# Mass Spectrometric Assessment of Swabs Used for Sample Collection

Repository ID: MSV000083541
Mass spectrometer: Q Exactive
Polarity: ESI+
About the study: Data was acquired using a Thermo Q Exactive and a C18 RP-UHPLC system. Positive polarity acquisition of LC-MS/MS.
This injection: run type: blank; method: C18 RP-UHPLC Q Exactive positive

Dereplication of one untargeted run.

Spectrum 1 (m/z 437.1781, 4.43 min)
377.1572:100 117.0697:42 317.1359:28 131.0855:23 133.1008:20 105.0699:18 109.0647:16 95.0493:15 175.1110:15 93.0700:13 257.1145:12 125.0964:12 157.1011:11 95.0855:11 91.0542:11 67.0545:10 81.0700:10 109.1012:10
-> C20H30NaO9+; most likely C20H30O9 as [M+Na]+. No structure assigned.
Annotated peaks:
- 67.0545 C5H7+
- 81.0700 C6H9+
- 91.0542 C7H7+
- 93.0700 C7H9+
- 95.0493 C6H7O+
- 95.0855 C7H11+
- 105.0699 C8H9+
- 109.0647 C7H9O+
- 109.1012 C8H13+
- 117.0697 C9H9+
- 131.0855 C10H11+
- 133.1008 C10H13+
- 157.1011 C12H13+
- 175.1110 C12H15O+
- 257.1145 C14H18NaO3+
- 317.1359 C16H22NaO5+
- 377.1572 C18H26NaO7+ loss of C2H4O2

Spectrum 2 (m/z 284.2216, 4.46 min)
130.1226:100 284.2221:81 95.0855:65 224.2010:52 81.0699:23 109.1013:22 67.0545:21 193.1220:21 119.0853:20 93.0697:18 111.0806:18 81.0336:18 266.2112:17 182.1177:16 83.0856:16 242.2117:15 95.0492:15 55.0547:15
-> The ion is C16H30NO3+.
Annotated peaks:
- 55.0547 C4H7+
- 67.0545 C5H7+
- 81.0336 C5H5O+
- 81.0699 C6H9+
- 83.0856 C6H11+
- 93.0697 C7H9+
- 95.0492 C6H7O+
- 95.0855 C7H11+
- 109.1013 C8H13+
- 111.0806 C7H11O+
- 119.0853 C9H11+
- 130.1226 C7H16NO+
- 182.1177 C10H16NO2+
- 224.2010 C14H26NO+ loss of C2H4O2
- 242.2117 C14H28NO2+ loss of C2H2O
- 266.2112 C16H28NO2+ loss of H2O
- 284.2221 precursor

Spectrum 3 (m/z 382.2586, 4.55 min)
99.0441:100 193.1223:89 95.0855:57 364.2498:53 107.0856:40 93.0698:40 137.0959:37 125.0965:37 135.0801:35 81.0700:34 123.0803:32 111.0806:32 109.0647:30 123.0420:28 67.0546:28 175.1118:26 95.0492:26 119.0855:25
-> No annotation.

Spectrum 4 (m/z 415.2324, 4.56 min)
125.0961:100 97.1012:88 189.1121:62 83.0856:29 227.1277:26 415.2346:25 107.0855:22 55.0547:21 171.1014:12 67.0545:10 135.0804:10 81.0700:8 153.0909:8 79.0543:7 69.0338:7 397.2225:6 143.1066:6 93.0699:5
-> The ion is C21H35O8+.
Annotated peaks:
- 55.0547 C4H7+
- 67.0545 C5H7+
- 69.0338 C4H5O+
- 79.0543 C6H7+
- 81.0700 C6H9+
- 83.0856 C6H11+
- 93.0699 C7H9+
- 97.1012 C7H13+
- 107.0855 C8H11+
- 135.0804 C9H11O+
- 143.1066 C8H15O2+
- 153.0909 C9H13O2+
- 171.1014 C9H15O3+
- 189.1121 C9H17O4+
- 227.1277 C12H19O4+
- 397.2225 C21H33O7+ loss of H2O
- 415.2346 precursor

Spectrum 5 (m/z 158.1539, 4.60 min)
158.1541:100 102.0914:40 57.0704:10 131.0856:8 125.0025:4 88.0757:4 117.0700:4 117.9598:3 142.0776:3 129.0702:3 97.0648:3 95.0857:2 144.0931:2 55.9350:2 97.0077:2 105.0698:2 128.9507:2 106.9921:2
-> C9H20NO+; most likely C9H19NO as [M+H]+. No structure assigned.
Annotated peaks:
- 57.0704 C4H9+
- 88.0757 C4H10NO+ loss of C5H10
- 95.0857 C7H11+ loss of C2H9NO
- 102.0914 C5H12NO+ loss of C4H8
- 158.1541 precursor

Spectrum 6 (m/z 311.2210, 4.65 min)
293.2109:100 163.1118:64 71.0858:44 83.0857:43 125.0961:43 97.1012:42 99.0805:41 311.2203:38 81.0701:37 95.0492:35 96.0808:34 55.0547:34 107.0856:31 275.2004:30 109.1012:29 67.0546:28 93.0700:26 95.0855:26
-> The ion is C18H31O4+.
Annotated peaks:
- 55.0547 C4H7+
- 67.0546 C5H7+
- 71.0858 C5H11+
- 81.0701 C6H9+
- 83.0857 C6H11+
- 93.0700 C7H9+
- 95.0492 C6H7O+
- 95.0855 C7H11+
- 97.1012 C7H13+
- 99.0805 C6H11O+
- 107.0856 C8H11+
- 109.1012 C8H13+
- 163.1118 C11H15O+
- 275.2004 C18H27O2+ loss of 2 H2O
- 293.2109 C18H29O3+ loss of H2O
- 311.2203 precursor

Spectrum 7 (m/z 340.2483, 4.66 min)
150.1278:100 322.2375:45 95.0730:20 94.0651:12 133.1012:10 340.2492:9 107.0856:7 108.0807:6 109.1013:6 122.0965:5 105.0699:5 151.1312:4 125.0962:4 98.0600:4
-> C19H34NO4+; most likely C19H33NO4 as [M+H]+. No structure assigned.
Annotated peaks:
- 94.0651 C6H8N+
- 98.0600 C5H8NO+
- 105.0699 C8H9+
- 107.0856 C8H11+
- 108.0807 C7H10N+
- 109.1013 C8H13+
- 122.0965 C8H12N+
- 133.1012 C10H13+
- 150.1278 C10H16N+
- 322.2375 C19H32NO3+ loss of H2O
- 340.2492 precursor

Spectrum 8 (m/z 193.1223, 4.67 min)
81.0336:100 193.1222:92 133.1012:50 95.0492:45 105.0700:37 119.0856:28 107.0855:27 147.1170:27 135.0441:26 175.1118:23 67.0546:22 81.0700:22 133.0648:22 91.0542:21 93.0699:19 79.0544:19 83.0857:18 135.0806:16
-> The ion is C12H17O2+.
Annotated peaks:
- 67.0546 C5H7+
- 79.0544 C6H7+
- 81.0336 C5H5O+
- 81.0700 C6H9+
- 83.0857 C6H11+
- 91.0542 C7H7+
- 93.0699 C7H9+
- 95.0492 C6H7O+ loss of C6H10O
- 105.0700 C8H9+ loss of C4H8O2
- 107.0855 C8H11+ loss of C4H6O2
- 119.0856 C9H11+ loss of C3H6O2
- 133.0648 C9H9O+ loss of C3H8O
- 133.1012 C10H13+ loss of C2H4O2
- 135.0441 C8H7O2+ loss of C4H10
- 135.0806 C9H11O+ loss of C3H6O
- 147.1170 C11H15+ loss of CH2O2
- 175.1118 C12H15O+ loss of H2O
- 193.1222 precursor

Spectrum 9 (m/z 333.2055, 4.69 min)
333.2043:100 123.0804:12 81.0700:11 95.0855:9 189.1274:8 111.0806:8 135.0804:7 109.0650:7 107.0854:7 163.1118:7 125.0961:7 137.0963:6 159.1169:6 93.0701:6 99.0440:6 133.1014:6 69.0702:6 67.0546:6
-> The ion is C20H29O4+.
Annotated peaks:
- 67.0546 C5H7+
- 69.0702 C5H9+
- 81.0700 C6H9+
- 93.0701 C7H9+
- 95.0855 C7H11+
- 99.0440 C5H7O2+
- 107.0854 C8H11+
- 109.0650 C7H9O+
- 111.0806 C7H11O+
- 133.1014 C10H13+
- 135.0804 C9H11O+
- 137.0963 C9H13O+
- 159.1169 C12H15+
- 163.1118 C11H15O+
- 189.1274 C13H17O+
- 333.2043 precursor

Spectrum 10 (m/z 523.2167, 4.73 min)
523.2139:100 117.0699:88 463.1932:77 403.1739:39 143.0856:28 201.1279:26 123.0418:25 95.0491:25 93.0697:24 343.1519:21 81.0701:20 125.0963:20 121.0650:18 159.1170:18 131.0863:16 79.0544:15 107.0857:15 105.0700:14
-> C24H36NaO11+; most likely C24H36O11 as [M+Na]+. No structure assigned.
Annotated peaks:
- 79.0544 C6H7+
- 81.0701 C6H9+
- 93.0697 C7H9+
- 95.0491 C6H7O+
- 105.0700 C8H9+
- 107.0857 C8H11+
- 117.0699 C9H9+
- 121.0650 C8H9O+
- 123.0418 C5H8NaO2+
- 131.0863 C10H11+
- 143.0856 C11H11+
- 159.1170 C12H15+
- 201.1279 C14H17O+
- 343.1519 C18H24NaO5+
- 463.1932 C22H32NaO9+ loss of C2H4O2
- 523.2139 precursor

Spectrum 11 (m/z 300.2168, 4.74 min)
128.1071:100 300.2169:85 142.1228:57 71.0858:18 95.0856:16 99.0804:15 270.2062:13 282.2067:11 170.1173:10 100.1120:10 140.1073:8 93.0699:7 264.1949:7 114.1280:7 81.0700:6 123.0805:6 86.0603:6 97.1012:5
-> The ion is C16H30NO4+.
Annotated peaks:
- 71.0858 C5H11+
- 81.0700 C6H9+
- 86.0603 C4H8NO+
- 93.0699 C7H9+
- 95.0856 C7H11+
- 97.1012 C7H13+
- 99.0804 C6H11O+
- 100.1120 C6H14N+
- 114.1280 C7H16N+
- 128.1071 C7H14NO+
- 140.1073 C8H14NO+
- 142.1228 C8H16NO+
- 170.1173 C9H16NO2+
- 264.1949 C16H26NO2+ loss of 2 H2O
- 270.2062 C15H28NO3+ loss of CH2O
- 282.2067 C16H28NO3+ loss of H2O
- 300.2169 precursor

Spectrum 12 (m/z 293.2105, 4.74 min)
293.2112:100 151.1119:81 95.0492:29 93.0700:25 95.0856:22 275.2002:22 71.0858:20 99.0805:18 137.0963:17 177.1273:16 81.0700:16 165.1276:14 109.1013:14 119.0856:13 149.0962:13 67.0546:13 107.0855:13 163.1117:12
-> The ion is C18H29O3+.
Annotated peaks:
- 67.0546 C5H7+
- 71.0858 C5H11+
- 81.0700 C6H9+
- 93.0700 C7H9+
- 95.0492 C6H7O+
- 95.0856 C7H11+
- 99.0805 C6H11O+
- 107.0855 C8H11+
- 109.1013 C8H13+
- 119.0856 C9H11+
- 137.0963 C9H13O+
- 149.0962 C10H13O+
- 151.1119 C10H15O+
- 163.1117 C11H15O+
- 165.1276 C11H17O+
- 177.1273 C12H17O+
- 275.2002 C18H27O2+ loss of H2O
- 293.2112 precursor

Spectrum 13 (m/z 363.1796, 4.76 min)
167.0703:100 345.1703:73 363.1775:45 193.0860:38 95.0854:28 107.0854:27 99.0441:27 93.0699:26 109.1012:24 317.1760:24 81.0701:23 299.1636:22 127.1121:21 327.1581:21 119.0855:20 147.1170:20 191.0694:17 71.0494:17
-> The ion is C20H27O6+.
Annotated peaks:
- 71.0494 C4H7O+
- 81.0701 C6H9+
- 93.0699 C7H9+
- 95.0854 C7H11+
- 99.0441 C5H7O2+
- 107.0854 C8H11+
- 109.1012 C8H13+
- 119.0855 C9H11+
- 127.1121 C8H15O+
- 147.1170 C11H15+
- 167.0703 C9H11O3+
- 191.0694 C11H11O3+
- 193.0860 C11H13O3+
- 299.1636 C19H23O3+ loss of CH2O2 + H2O
- 317.1760 C19H25O4+ loss of CH2O2
- 327.1581 C20H23O4+ loss of 2 H2O
- 345.1703 C20H25O5+ loss of H2O
- 363.1775 precursor

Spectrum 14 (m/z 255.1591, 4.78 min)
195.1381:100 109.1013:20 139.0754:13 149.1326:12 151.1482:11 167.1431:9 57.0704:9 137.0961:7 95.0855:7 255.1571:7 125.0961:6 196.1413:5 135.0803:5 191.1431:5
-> The ion is C14H23O4+.
Annotated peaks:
- 57.0704 C4H9+
- 95.0855 C7H11+
- 109.1013 C8H13+
- 135.0803 C9H11O+
- 137.0961 C9H13O+
- 139.0754 C8H11O2+
- 149.1326 C11H17+
- 151.1482 C11H19+
- 167.1431 C11H19O+ loss of C3H4O3
- 191.1431 C13H19O+ loss of CH2O2 + H2O
- 195.1381 C12H19O2+ loss of C2H4O2
- 255.1571 precursor

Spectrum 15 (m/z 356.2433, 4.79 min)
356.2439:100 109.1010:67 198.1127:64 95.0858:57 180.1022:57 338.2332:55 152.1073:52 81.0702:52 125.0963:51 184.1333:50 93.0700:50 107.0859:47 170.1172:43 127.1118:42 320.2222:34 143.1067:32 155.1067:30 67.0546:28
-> Tentative composition C19H34NO5+.
Annotated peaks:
- 67.0546 C5H7+
- 81.0702 C6H9+
- 93.0700 C7H9+
- 95.0858 C7H11+
- 107.0859 C8H11+
- 109.1010 C8H13+
- 127.1118 C8H15O+
- 143.1067 C8H15O2+
- 152.1073 C9H14NO+
- 155.1067 C9H15O2+
- 170.1172 C9H16NO2+
- 180.1022 C10H14NO2+
- 184.1333 C10H18NO2+
- 198.1127 C10H16NO3+
- 320.2222 C19H30NO3+ loss of 2 H2O
- 338.2332 C19H32NO4+ loss of H2O
- 356.2439 precursor

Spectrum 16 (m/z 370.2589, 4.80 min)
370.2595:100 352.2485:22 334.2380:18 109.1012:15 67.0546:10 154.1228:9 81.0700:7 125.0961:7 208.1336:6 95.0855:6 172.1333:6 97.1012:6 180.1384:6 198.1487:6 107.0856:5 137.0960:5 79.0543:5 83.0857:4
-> The ion is C20H36NO5+.
Annotated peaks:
- 67.0546 C5H7+
- 79.0543 C6H7+
- 81.0700 C6H9+
- 83.0857 C6H11+
- 95.0855 C7H11+
- 97.1012 C7H13+
- 107.0856 C8H11+
- 109.1012 C8H13+
- 137.0960 C9H13O+
- 154.1228 C9H16NO+
- 172.1333 C9H18NO2+
- 180.1384 C11H18NO+
- 198.1487 C11H20NO2+
- 208.1336 C12H18NO2+
- 334.2380 C20H32NO3+ loss of 2 H2O
- 352.2485 C20H34NO4+ loss of H2O
- 370.2595 precursor

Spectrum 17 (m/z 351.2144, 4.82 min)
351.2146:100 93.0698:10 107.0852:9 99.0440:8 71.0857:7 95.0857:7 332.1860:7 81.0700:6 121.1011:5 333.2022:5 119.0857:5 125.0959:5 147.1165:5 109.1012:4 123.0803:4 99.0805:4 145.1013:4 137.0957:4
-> Unknown.

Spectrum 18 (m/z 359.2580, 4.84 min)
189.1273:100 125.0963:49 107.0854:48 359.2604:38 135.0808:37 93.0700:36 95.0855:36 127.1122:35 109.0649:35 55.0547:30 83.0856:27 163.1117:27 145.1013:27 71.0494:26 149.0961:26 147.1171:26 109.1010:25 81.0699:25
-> Tentative composition C23H35O3+.
Annotated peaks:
- 55.0547 C4H7+
- 71.0494 C4H7O+
- 81.0699 C6H9+
- 83.0856 C6H11+
- 93.0700 C7H9+
- 95.0855 C7H11+
- 107.0854 C8H11+
- 109.0649 C7H9O+
- 109.1010 C8H13+
- 127.1122 C8H15O+
- 135.0808 C9H11O+
- 145.1013 C11H13+
- 147.1171 C11H15+
- 149.0961 C10H13O+
- 163.1117 C11H15O+
- 189.1273 C13H17O+
- 359.2604 precursor

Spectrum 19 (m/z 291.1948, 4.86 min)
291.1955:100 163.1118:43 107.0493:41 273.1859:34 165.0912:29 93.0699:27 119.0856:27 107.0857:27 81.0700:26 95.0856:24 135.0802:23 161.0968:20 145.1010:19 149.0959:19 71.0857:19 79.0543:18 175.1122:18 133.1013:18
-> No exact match. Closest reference: FA 18:4 ([M+H]+ 277.2162), shifted by +13.9793 (+O -H2). Likely C18H26O3, observed as [M+H]+. The scaffold is a hypothesis.
Annotated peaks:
- 71.0857 C5H11+
- 79.0543 C6H7+
- 81.0700 C6H9+
- 93.0699 C7H9+
- 95.0856 C7H11+
- 107.0493 C7H7O+
- 107.0857 C8H11+
- 119.0856 C9H11+
- 133.1013 C10H13+
- 135.0802 C9H11O+
- 145.1010 C11H13+
- 149.0959 C10H13O+
- 161.0968 C11H13O+
- 163.1118 C11H15O+
- 165.0912 C10H13O2+
- 175.1122 C12H15O+
- 273.1859 C18H25O2+ loss of H2O
- 291.1955 precursor

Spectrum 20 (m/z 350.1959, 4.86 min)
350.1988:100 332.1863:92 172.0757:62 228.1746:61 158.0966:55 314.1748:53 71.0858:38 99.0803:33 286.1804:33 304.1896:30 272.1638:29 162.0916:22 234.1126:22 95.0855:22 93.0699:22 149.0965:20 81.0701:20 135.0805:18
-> Unknown.

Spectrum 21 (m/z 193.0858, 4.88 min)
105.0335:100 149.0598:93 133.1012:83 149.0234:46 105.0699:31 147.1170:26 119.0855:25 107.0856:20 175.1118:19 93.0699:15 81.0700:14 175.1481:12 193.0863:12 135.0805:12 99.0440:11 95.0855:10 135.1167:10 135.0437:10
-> The ion is C11H13O3+.
Annotated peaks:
- 81.0700 C6H9+
- 93.0699 C7H9+
- 95.0855 C7H11+ loss of C4H2O3
- 99.0440 C5H7O2+ loss of C6H6O
- 105.0335 C7H5O+ loss of C4H8O2
- 105.0699 C8H9+ loss of C3H4O3
- 107.0856 C8H11+ loss of C3H2O3
- 119.0855 C9H11+ loss of C2H2O3
- 135.0437 C8H7O2+ loss of C3H6O
- 135.0805 C9H11O+ loss of C2H2O2
- 149.0234 C8H5O3+ loss of C3H8
- 149.0598 C9H9O2+ loss of C2H4O
- 193.0863 precursor

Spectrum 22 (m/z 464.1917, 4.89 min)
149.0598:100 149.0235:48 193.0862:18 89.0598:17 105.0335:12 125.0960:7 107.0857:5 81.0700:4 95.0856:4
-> C23H30NO9+; most likely C23H26O9 as [M+NH4]+. No structure assigned. Class: Benzene and substituted derivatives.
Annotated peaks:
- 81.0700 C6H9+
- 89.0598 C4H9O2+
- 95.0856 C7H11+
- 105.0335 C7H5O+
- 107.0857 C8H11+
- 149.0235 C8H5O3+
- 149.0598 C9H9O2+
- 193.0862 C11H13O3+
Chance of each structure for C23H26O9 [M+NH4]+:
- O=C(OCCOCCOC(=O)c1ccccc1C(=O)OCCOCCO)c1ccccc1 (in silico) 0.23
- something else 0.77

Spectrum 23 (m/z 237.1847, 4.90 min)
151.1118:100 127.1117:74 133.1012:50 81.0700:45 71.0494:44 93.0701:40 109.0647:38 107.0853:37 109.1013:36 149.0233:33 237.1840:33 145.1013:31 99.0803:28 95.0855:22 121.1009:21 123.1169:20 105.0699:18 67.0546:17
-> The ion is C15H25O2+.
Annotated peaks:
- 67.0546 C5H7+
- 71.0494 C4H7O+
- 81.0700 C6H9+
- 93.0701 C7H9+
- 95.0855 C7H11+
- 99.0803 C6H11O+
- 105.0699 C8H9+
- 107.0853 C8H11+
- 109.0647 C7H9O+
- 109.1013 C8H13+
- 121.1009 C9H13+
- 123.1169 C9H15+
- 127.1117 C8H15O+
- 133.1012 C10H13+
- 151.1118 C10H15O+ loss of C5H10O
- 237.1840 precursor

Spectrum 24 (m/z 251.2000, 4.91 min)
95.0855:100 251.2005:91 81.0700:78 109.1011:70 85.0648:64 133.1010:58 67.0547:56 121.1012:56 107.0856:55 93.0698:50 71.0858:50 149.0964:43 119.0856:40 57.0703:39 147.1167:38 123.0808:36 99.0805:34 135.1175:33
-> The ion is C16H27O2+.
Annotated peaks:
- 57.0703 C4H9+
- 67.0547 C5H7+
- 71.0858 C5H11+
- 81.0700 C6H9+
- 85.0648 C5H9O+
- 93.0698 C7H9+
- 95.0855 C7H11+
- 99.0805 C6H11O+
- 107.0856 C8H11+
- 109.1011 C8H13+
- 119.0856 C9H11+
- 121.1012 C9H13+
- 133.1010 C10H13+
- 135.1175 C10H15+
- 147.1167 C11H15+
- 149.0964 C10H13O+
- 251.2005 precursor

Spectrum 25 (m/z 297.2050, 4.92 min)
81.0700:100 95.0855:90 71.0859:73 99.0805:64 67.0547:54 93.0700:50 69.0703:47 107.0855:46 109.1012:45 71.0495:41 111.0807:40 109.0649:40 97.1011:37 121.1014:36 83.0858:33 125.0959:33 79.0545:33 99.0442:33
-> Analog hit: FA 18:3;O | [M+H]+ | delta +1.9793 | +O -CH2. Ion C17H29O4+, neutral C17H28O4. The scaffold is a hypothesis.
Annotated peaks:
- 67.0547 C5H7+
- 69.0703 C5H9+
- 71.0495 C4H7O+
- 71.0859 C5H11+
- 79.0545 C6H7+
- 81.0700 C6H9+
- 83.0858 C6H11+
- 93.0700 C7H9+
- 95.0855 C7H11+
- 97.1011 C7H13+
- 99.0442 C5H7O2+
- 99.0805 C6H11O+
- 107.0855 C8H11+
- 109.0649 C7H9O+
- 109.1012 C8H13+
- 111.0807 C7H11O+
- 121.1014 C9H13+

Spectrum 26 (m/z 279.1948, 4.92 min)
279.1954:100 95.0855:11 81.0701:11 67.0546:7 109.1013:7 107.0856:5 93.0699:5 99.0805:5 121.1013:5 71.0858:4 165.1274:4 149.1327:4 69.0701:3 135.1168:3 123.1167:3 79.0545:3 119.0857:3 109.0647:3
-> Level 3: related to FA 18:3;O, with -CH4 (-16.0313 Da). Ion C17H27O3+, neutral C17H26O3. The link is tentative.
Annotated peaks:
- 67.0546 C5H7+
- 69.0701 C5H9+
- 71.0858 C5H11+
- 79.0545 C6H7+
- 81.0701 C6H9+
- 93.0699 C7H9+
- 95.0855 C7H11+
- 99.0805 C6H11O+
- 107.0856 C8H11+
- 109.0647 C7H9O+
- 109.1013 C8H13+
- 119.0857 C9H11+
- 121.1013 C9H13+
- 123.1167 C9H15+
- 135.1168 C10H15+
- 149.1327 C11H17+
- 165.1274 C11H17O+
- 279.1954 precursor

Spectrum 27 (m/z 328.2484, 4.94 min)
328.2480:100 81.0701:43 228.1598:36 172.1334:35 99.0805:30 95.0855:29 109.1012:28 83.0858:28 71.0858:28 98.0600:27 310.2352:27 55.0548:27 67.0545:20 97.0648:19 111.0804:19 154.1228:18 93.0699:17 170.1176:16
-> C18H34NO4+; most likely C18H33NO4 as [M+H]+. No structure assigned.
Annotated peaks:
- 55.0548 C4H7+
- 67.0545 C5H7+
- 71.0858 C5H11+
- 81.0701 C6H9+
- 83.0858 C6H11+
- 93.0699 C7H9+
- 95.0855 C7H11+
- 97.0648 C6H9O+
- 98.0600 C5H8NO+
- 99.0805 C6H11O+
- 109.1012 C8H13+
- 111.0804 C7H11O+
- 154.1228 C9H16NO+
- 170.1176 C9H16NO2+
- 172.1334 C9H18NO2+
- 228.1598 C12H22NO3+
- 328.2480 precursor
Chance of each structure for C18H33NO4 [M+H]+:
- 10-nitrooleic acid, CCCCCCCCC(=CCCCCCCCC(=O)O)[N+](=O)[O-] 0.15
- 9-nitrooctadecenoic acid, CCCCCCCCC=C(CCCCCCCC(=O)O)[N+](=O)[O-] 0.08
- something else 0.77

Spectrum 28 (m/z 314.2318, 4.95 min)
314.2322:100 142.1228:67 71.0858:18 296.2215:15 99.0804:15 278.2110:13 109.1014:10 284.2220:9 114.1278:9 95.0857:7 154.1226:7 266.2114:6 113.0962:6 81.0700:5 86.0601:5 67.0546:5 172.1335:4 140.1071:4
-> The ion is C17H32NO4+.
Annotated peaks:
- 67.0546 C5H7+
- 71.0858 C5H11+
- 81.0700 C6H9+
- 86.0601 C4H8NO+
- 95.0857 C7H11+
- 99.0804 C6H11O+
- 109.1014 C8H13+
- 113.0962 C7H13O+
- 114.1278 C7H16N+
- 140.1071 C8H14NO+
- 142.1228 C8H16NO+
- 154.1226 C9H16NO+
- 172.1335 C9H18NO2+
- 266.2114 C16H28NO2+ loss of CH4O2
- 278.2110 C17H28NO2+ loss of 2 H2O
- 284.2220 C16H30NO3+ loss of CH2O
- 296.2215 C17H30NO3+ loss of H2O
- 314.2322 precursor

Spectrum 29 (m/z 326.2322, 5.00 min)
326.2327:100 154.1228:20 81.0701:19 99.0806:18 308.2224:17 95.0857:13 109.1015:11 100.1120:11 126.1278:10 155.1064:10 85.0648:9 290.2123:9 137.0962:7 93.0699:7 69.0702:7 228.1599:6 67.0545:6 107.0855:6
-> The ion is C18H32NO4+.
Annotated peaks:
- 67.0545 C5H7+
- 69.0702 C5H9+
- 81.0701 C6H9+
- 85.0648 C5H9O+
- 93.0699 C7H9+
- 95.0857 C7H11+
- 99.0806 C6H11O+
- 100.1120 C6H14N+
- 107.0855 C8H11+
- 109.1015 C8H13+
- 126.1278 C8H16N+
- 137.0962 C9H13O+
- 154.1228 C9H16NO+
- 155.1064 C9H15O2+
- 228.1599 C12H22NO3+ loss of C6H10O
- 290.2123 C18H28NO2+ loss of 2 H2O
- 308.2224 C18H30NO3+ loss of H2O
- 326.2327 precursor
